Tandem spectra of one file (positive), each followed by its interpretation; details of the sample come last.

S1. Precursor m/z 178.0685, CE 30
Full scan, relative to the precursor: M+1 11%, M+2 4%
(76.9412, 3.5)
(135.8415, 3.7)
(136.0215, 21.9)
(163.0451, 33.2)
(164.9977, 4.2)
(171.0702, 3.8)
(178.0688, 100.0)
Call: The ion is C10H12NS+. Eluted at 571 s.
Fragment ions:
178.0688 = precursor
163.0451 = C9H9NS+•
136.0215 = C7H6NS+ (loss of C3H6)

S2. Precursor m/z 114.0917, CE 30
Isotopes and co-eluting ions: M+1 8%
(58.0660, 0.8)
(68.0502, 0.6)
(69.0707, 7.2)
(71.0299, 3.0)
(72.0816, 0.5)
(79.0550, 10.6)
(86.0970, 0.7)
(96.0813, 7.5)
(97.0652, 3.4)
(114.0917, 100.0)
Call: The ion is C6H12NO+. Eluted at 571 s.
Fragment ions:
114.0917 = precursor
97.0652 = C6H9O+ (loss of NH3)
96.0813 = C6H10N+ (loss of H2O)
86.0970 = C5H12N+ (loss of CO)
79.0550 = C6H7+ (loss of H2O + NH3)
72.0816 = C4H10N+ (loss of C2H2O)
69.0707 = C5H9+ (loss of CH3NO)
68.0502 = C4H6N+ (loss of C2H6O)
58.0660 = C3H8N+ (loss of C3H4O)

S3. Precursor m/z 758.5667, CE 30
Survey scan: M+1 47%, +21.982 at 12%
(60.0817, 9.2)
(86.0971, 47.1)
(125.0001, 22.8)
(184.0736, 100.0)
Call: Level 3: PC 34:2 | C42H80NO8P | [M+H]+. Sum composition; the individual chains are not resolved. Eluted at 571 s.
Fragment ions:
184.0736 = C5H15NO4P+
125.0001 = C2H6O4P+
86.0971 = C5H12N+
60.0817 = C3H10N+

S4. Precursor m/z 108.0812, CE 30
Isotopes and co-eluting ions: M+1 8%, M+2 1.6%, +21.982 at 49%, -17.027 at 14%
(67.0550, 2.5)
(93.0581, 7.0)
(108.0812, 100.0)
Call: The ion is C7H10N+. Eluted at 573 s.
Fragment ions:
108.0812 = precursor
93.0581 = C6H7N+•
67.0550 = C5H7+ (loss of C2H3N)

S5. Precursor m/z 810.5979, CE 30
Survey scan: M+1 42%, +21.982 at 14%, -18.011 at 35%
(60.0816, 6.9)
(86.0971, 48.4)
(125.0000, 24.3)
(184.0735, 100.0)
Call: [M+H]+ of PC 38:4, C46H84NO8P (rule-based lipid annotation). Eluted at 573 s.
Fragment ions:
184.0735 = C5H15NO4P+
125.0000 = C2H6O4P+
86.0971 = C5H12N+
60.0816 = C3H10N+

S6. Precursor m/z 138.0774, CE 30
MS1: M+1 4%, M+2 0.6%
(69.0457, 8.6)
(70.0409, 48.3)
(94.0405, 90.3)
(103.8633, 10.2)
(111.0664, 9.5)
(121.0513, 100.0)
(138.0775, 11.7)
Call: Likely formula C5H7N5 ([M+H]+, ion C5H8N5+). Eluted at 575 s.
Fragment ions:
138.0775 = precursor
121.0513 = C5H5N4+ (loss of NH3)
111.0664 = C4H7N4+ (loss of HCN)
94.0405 = C4H4N3+ (loss of CH4N2)
69.0457 = C3H5N2+ (loss of C2H3N3)

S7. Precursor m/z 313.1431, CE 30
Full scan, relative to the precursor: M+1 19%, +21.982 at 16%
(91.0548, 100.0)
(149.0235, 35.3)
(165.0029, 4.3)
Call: Benzyl butyl phthalate, CCCCOC(=O)c1ccccc1C(=O)OCc1ccccc1 or a close isomer (C19H20O4, [M+H]+). Eluted at 575 s.
Structure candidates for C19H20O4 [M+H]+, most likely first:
Benzyl butyl phthalate, CCCCOC(=O)c1ccccc1C(=O)OCc1ccccc1 (0.95)
not listed (0.05)
Fragment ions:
149.0235 = C8H5O3+
91.0548 = C7H7+

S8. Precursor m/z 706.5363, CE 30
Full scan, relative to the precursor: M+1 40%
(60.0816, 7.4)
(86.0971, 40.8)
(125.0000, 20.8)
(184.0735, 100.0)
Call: phosphatidylcholine; PC 30:0; C38H76NO8P; [M+H]+. Only the total of carbons and double bonds is known. Eluted at 575 s.
Fragment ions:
184.0735 = C5H15NO4P+
125.0000 = C2H6O4P+
86.0971 = C5H12N+
60.0816 = C3H10N+

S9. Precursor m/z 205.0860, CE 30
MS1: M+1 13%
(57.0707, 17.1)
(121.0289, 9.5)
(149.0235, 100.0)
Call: The ion is C12H13O3+. Eluted at 575 s.
Fragment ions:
149.0235 = C8H5O3+ (loss of C4H8)
121.0289 = C7H5O2+ (loss of C5H8O)
57.0707 = C4H9+

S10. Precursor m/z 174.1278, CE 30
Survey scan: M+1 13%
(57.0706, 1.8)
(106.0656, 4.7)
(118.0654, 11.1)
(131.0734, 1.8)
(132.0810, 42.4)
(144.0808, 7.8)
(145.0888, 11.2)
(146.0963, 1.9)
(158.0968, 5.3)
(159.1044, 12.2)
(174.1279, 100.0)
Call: Putatively 2,2,4-Trimethyl-1,2-dihydroquinoline (C12H15N, [M+H]+): CC1=CC(C)(C)Nc2ccccc21 Stereochemistry is not determined. Eluted at 577 s.
Fragment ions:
174.1279 = precursor
159.1044 = C11H13N+•
158.0968 = C11H12N+ (loss of CH4)
145.0888 = C10H11N+•
144.0808 = C10H10N+ (loss of C2H6)
132.0810 = C9H10N+ (loss of C3H6)
118.0654 = C8H8N+ (loss of C4H8)

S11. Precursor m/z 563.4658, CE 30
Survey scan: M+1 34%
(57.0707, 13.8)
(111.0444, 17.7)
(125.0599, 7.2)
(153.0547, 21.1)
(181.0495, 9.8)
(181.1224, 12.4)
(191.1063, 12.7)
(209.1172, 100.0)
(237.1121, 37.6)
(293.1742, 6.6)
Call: The ion is C35H63O5+. Eluted at 577 s.
Fragment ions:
237.1121 = C13H17O4+
209.1172 = C12H17O3+
181.1224 = C11H17O2+
181.0495 = C9H9O4+
153.0547 = C8H9O3+
125.0599 = C7H9O2+
111.0444 = C6H7O2+
57.0707 = C4H9+

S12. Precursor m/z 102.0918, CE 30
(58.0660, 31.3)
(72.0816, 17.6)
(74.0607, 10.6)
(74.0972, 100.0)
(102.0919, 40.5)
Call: The ion is C5H12NO+. Eluted at 577 s.
Fragment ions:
102.0919 = precursor
74.0972 = C4H12N+ (loss of CO)
74.0607 = C3H8NO+ (loss of C2H4)
72.0816 = C4H10N+ (loss of CH2O)
58.0660 = C3H8N+ (loss of C2H4O)

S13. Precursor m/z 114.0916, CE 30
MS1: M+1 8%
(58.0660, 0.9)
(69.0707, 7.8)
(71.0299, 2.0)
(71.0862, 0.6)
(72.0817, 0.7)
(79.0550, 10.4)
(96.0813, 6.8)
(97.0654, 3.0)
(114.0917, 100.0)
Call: The ion is C6H12NO+. Eluted at 578 s.
Fragment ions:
114.0917 = precursor
97.0654 = C6H9O+ (loss of NH3)
96.0813 = C6H10N+ (loss of H2O)
79.0550 = C6H7+ (loss of H2O + NH3)
72.0817 = C4H10N+ (loss of C2H2O)
71.0862 = C5H11+ (loss of HNCO)
69.0707 = C5H9+ (loss of CH3NO)
58.0660 = C3H8N+ (loss of C3H4O)

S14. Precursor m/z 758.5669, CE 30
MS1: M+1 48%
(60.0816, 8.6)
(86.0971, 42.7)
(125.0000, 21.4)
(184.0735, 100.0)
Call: [M+H]+ of PC 34:2, C42H80NO8P (rule-based lipid annotation). Eluted at 578 s.
Fragment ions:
184.0735 = C5H15NO4P+
125.0000 = C2H6O4P+
86.0971 = C5H12N+
60.0816 = C3H10N+

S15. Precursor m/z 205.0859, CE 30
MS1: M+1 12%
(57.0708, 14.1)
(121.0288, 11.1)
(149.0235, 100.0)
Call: The ion is C12H13O3+. Likely class: Benzene and substituted derivatives. Eluted at 582 s.
Fragment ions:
149.0235 = C8H5O3+ (loss of C4H8)
121.0288 = C7H5O2+ (loss of C5H8O)
57.0708 = C4H9+

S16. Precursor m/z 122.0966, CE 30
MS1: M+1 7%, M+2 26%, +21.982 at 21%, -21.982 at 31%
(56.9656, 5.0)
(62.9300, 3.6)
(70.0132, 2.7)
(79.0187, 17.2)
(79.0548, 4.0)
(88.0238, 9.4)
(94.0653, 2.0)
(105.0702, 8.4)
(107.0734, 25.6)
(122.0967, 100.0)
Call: Likely formula C8H11N ([M+H]+, ion C8H12N+). Eluted at 582 s.
Structure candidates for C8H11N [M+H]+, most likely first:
2,6-Xylidine, Cc1cccc(C)c1N (0.29)
2,5-Xylidine, Cc1ccc(C)c(N)c1 (0.06)
3,5-Xylidine, Cc1cc(C)cc(N)c1 (0.05)
2,3-Xylidine, Cc1cccc(N)c1C (0.04)
2,4-Dimethylaniline, Cc1ccc(N)c(C)c1 (0.04)
not listed (0.52)
Fragment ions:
122.0967 = precursor
107.0734 = C7H9N+•
105.0702 = C8H9+ (loss of NH3)
94.0653 = C6H8N+ (loss of C2H4)
79.0548 = C6H7+ (loss of C2H5N)

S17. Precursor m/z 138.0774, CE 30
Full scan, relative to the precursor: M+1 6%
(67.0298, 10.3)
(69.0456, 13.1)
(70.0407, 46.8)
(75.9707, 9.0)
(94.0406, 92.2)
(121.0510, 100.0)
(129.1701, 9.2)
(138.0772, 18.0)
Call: Likely formula C5H7N5 ([M+H]+, ion C5H8N5+). Eluted at 582 s.
Fragment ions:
138.0772 = precursor
121.0510 = C5H5N4+ (loss of NH3)
94.0406 = C4H4N3+ (loss of CH4N2)
69.0456 = C3H5N2+ (loss of C2H3N3)
67.0298 = C3H3N2+ (loss of C2H5N3)

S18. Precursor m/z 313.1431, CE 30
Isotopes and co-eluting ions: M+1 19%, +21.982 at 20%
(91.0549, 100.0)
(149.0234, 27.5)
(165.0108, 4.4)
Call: Benzyl butyl phthalate, CCCCOC(=O)c1ccccc1C(=O)OCc1ccccc1 or a close isomer (C19H20O4, [M+H]+). Eluted at 583 s.
Structure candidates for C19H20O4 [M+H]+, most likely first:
Benzyl butyl phthalate, CCCCOC(=O)c1ccccc1C(=O)OCc1ccccc1 (0.95)
not listed (0.05)
Fragment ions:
149.0234 = C8H5O3+
91.0549 = C7H7+

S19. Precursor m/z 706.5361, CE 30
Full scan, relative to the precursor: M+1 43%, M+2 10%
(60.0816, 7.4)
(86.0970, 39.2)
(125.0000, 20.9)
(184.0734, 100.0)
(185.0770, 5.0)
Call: phosphatidylcholine; PC 30:0; C38H76NO8P; [M+H]+. Eluted at 583 s.
Fragment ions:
184.0734 = C5H15NO4P+
125.0000 = C2H6O4P+
86.0970 = C5H12N+
60.0816 = C3H10N+

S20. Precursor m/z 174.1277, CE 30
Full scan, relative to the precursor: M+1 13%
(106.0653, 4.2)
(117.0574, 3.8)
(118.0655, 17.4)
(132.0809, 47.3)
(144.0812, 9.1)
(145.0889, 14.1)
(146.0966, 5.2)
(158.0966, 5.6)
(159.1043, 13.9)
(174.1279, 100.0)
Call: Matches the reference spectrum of 2,2,4-Trimethyl-1,2-dihydroquinoline. Formula C12H15N, ion [M+H]+, structure CC1=CC(C)(C)Nc2ccccc21. Eluted at 584 s.
Fragment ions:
174.1279 = precursor
159.1043 = C11H13N+•
158.0966 = C11H12N+ (loss of CH4)
146.0966 = C10H12N+ (loss of C2H4)
145.0889 = C10H11N+•
144.0812 = C10H10N+ (loss of C2H6)
132.0809 = C9H10N+ (loss of C3H6)
118.0655 = C8H8N+ (loss of C4H8)
106.0653 = C7H8N+ (loss of C5H8)

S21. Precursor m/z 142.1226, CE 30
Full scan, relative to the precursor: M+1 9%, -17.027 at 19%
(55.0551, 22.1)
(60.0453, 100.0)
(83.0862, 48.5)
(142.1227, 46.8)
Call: Likely formula C8H15NO ([M+H]+, ion C8H16NO+). Eluted at 584 s.
Structure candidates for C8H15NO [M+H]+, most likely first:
N-Cyclohexylacetamide, CC(=O)NC1CCCCC1 (0.47)
not listed (0.53)
Fragment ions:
142.1227 = precursor
83.0862 = C6H11+ (loss of C2H5NO)
60.0453 = C2H6NO+ (loss of C6H10)
55.0551 = C4H7+ (loss of C4H9NO)

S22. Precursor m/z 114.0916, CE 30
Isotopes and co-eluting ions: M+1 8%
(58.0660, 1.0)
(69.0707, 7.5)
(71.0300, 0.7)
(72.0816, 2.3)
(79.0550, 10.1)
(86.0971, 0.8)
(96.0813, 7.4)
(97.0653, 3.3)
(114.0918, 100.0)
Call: The ion is C6H12NO+. Eluted at 585 s.
Fragment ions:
114.0918 = precursor
97.0653 = C6H9O+ (loss of NH3)
96.0813 = C6H10N+ (loss of H2O)
86.0971 = C5H12N+ (loss of CO)
79.0550 = C6H7+ (loss of H2O + NH3)
72.0816 = C4H10N+ (loss of C2H2O)
69.0707 = C5H9+ (loss of CH3NO)
58.0660 = C3H8N+ (loss of C3H4O)

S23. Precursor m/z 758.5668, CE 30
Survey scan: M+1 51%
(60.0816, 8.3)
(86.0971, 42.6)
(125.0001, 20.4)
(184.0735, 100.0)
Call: Level 3: PC 34:2 | C42H80NO8P | [M+H]+. Eluted at 585 s.
Fragment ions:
184.0735 = C5H15NO4P+
125.0001 = C2H6O4P+
86.0971 = C5H12N+
60.0816 = C3H10N+

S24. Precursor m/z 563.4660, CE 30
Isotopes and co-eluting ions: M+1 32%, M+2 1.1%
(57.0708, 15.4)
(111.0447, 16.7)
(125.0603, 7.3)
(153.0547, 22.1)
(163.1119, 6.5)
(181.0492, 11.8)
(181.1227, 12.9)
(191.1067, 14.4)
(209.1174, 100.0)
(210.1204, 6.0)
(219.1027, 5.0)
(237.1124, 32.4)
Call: The ion is C35H63O5+. Eluted at 585 s.
Fragment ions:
237.1124 = C13H17O4+
219.1027 = C13H15O3+
209.1174 = C12H17O3+
191.1067 = C12H15O2+
181.1227 = C11H17O2+
163.1119 = C11H15O+
153.0547 = C8H9O3+
125.0603 = C7H9O2+
111.0447 = C6H7O2+
57.0708 = C4H9+

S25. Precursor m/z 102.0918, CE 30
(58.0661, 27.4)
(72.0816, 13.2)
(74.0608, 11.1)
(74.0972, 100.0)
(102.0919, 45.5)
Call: The ion is C5H12NO+. Eluted at 586 s.
Fragment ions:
102.0919 = precursor
74.0972 = C4H12N+ (loss of CO)
74.0608 = C3H8NO+ (loss of C2H4)
72.0816 = C4H10N+ (loss of CH2O)
58.0661 = C3H8N+ (loss of C2H4O)

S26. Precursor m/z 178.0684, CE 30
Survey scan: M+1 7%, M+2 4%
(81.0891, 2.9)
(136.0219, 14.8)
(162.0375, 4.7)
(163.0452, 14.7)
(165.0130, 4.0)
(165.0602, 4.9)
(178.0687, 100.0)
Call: Likely formula C10H11NS ([M+H]+, ion C10H12NS+). Eluted at 587 s.
Structure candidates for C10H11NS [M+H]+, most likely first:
2-propan-2-yl-1,3-benzothiazole, CC(C)c1nc2ccccc2s1 (0.07)
2-propan-2-ylthieno[2,3-b]pyridine, CC(C)c1cc2cccnc2s1 (0.04)
not listed (0.89)
Fragment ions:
178.0687 = precursor
163.0452 = C9H9NS+•
162.0375 = C9H8NS+ (loss of CH4)
136.0219 = C7H6NS+ (loss of C3H6)

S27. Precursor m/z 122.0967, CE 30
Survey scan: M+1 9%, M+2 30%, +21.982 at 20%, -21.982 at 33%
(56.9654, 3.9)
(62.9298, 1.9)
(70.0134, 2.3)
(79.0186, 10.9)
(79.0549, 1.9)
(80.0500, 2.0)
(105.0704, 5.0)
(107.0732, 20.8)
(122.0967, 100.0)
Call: Likely formula C8H11N ([M+H]+, ion C8H12N+). Eluted at 589 s.
Structure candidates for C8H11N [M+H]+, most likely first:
2,6-Xylidine, Cc1cccc(C)c1N (0.28)
2,5-Xylidine, Cc1ccc(C)c(N)c1 (0.06)
3,5-Xylidine, Cc1cc(C)cc(N)c1 (0.05)
2,3-Xylidine, Cc1cccc(N)c1C (0.04)
2,4-Dimethylaniline, Cc1ccc(N)c(C)c1 (0.04)
not listed (0.53)
Fragment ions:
122.0967 = precursor
107.0732 = C7H9N+•
105.0704 = C8H9+ (loss of NH3)
80.0500 = C5H6N+ (loss of C3H6)
79.0549 = C6H7+ (loss of C2H5N)

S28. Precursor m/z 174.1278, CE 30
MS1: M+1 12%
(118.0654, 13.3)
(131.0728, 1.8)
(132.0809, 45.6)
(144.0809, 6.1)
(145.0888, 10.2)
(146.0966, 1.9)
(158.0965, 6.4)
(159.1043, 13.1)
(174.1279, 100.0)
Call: C12H15N, seen as [M+H]+. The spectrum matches 2,2,4-Trimethyl-1,2-dihydroquinoline, CC1=CC(C)(C)Nc2ccccc21 (MSI level 2). Eluted at 590 s.
Fragment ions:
174.1279 = precursor
159.1043 = C11H13N+•
158.0965 = C11H12N+ (loss of CH4)
145.0888 = C10H11N+•
144.0809 = C10H10N+ (loss of C2H6)
132.0809 = C9H10N+ (loss of C3H6)
118.0654 = C8H8N+ (loss of C4H8)

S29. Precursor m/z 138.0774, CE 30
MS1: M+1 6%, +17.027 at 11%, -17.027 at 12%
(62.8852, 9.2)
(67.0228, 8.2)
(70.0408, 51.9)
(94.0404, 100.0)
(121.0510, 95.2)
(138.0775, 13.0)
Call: Likely formula C5H7N5 ([M+H]+, ion C5H8N5+). Eluted at 591 s.
Fragment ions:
138.0775 = precursor
121.0510 = C5H5N4+ (loss of NH3)
94.0404 = C4H4N3+ (loss of CH4N2)

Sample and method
Mass spectrometer: Thermo Q Exactive Orbitrap
Method: positive mode, reversed phase
Run type: pooled QC
Sample: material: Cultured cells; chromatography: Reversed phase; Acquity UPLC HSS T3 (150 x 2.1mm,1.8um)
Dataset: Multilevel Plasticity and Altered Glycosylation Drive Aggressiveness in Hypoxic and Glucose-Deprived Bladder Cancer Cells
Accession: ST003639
